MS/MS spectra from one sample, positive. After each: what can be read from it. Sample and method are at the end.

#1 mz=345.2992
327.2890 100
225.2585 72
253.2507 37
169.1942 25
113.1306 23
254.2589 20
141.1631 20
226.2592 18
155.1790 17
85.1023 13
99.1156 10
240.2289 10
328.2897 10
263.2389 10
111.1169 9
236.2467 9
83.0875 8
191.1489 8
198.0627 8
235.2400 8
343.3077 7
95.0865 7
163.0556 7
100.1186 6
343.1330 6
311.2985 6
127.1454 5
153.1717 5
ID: Likely formula C20H40O4 ([M+H]+, ion C20H41O4+). tR 448 s.
Fragment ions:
- 85.1023 = C6H13+
- 95.0865 = C7H11+
- 99.1156 = C7H15+
- 111.1169 = C8H15+
- 141.1631 = C10H21+
- 155.1790 = C11H23+
- 169.1942 = C12H25+
- 225.2585 = C16H33+
- 235.2400 = C17H31+
- 253.2507 = C17H33O+ (loss of C3H8O3)
- 327.2890 = C20H39O3+ (loss of H2O)

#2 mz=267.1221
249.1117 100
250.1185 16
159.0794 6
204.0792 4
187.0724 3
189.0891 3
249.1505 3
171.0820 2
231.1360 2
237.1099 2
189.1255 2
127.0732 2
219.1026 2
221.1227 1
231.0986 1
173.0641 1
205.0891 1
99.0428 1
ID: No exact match. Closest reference: Hydroxy-spiciferinone, CCC1(C)C(=O)C=C2C(C)=C(C)OCC2(O)C1=O ([M+H]+ 251.1278), shifted by +15.9949 (+O). (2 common, 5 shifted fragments) Formula C14H18O5, [M+H]+. The scaffold is a hypothesis. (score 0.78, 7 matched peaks). tR 171 s.
Fragment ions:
- 99.0428 = C5H7O2+
- 159.0794 = C11H11O+
- 189.0891 = C12H13O2+ (loss of C2H6O3)
- 237.1099 = C13H17O4+ (loss of CH2O)
- 249.1117 = C14H17O4+ (loss of H2O)

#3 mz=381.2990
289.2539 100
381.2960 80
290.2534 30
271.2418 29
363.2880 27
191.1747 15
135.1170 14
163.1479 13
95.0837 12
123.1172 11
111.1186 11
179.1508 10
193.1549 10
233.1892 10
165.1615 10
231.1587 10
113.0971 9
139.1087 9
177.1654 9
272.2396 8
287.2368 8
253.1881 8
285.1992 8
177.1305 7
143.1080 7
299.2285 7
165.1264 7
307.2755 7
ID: Ion formula C23H41O4+; adduct and structure open. tR 416 s.
Fragment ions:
- 113.0971 = C7H13O+
- 123.1172 = C9H15+
- 135.1170 = C10H15+
- 163.1479 = C12H19+
- 165.1264 = C11H17O+
- 231.1587 = C12H23O4+
- 233.1892 = C16H25O+
- 271.2418 = C20H31+
- 287.2368 = C20H31O+ (loss of C3H10O3)
- 289.2539 = C20H33O+ (loss of C3H8O3)
- 363.2880 = C23H39O3+ (loss of H2O)
- 381.2960 = C23H41O4+ precursor

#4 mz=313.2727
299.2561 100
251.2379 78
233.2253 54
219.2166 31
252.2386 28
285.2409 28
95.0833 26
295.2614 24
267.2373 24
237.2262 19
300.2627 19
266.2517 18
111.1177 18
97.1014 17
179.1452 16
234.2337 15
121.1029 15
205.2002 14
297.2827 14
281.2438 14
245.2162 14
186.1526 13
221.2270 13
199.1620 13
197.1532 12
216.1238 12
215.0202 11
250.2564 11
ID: Ion formula C19H37O3+; adduct and structure open. tR 451 s.
Fragment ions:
- 97.1014 = C7H13+
- 111.1177 = C8H15+
- 197.1532 = C12H21O2+
- 221.2270 = C16H29+ (loss of C3H8O3)
- 233.2253 = C17H29+ (loss of C2H8O3)
- 251.2379 = C17H31O+ (loss of C2H6O2)
- 285.2409 = C17H33O3+ (loss of C2H4)
- 295.2614 = C19H35O2+ (loss of H2O)
- 299.2561 = C18H35O3+ (loss of CH2)

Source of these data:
Organism: Homo sapiens
Mass spectrometer: maXis
Preparation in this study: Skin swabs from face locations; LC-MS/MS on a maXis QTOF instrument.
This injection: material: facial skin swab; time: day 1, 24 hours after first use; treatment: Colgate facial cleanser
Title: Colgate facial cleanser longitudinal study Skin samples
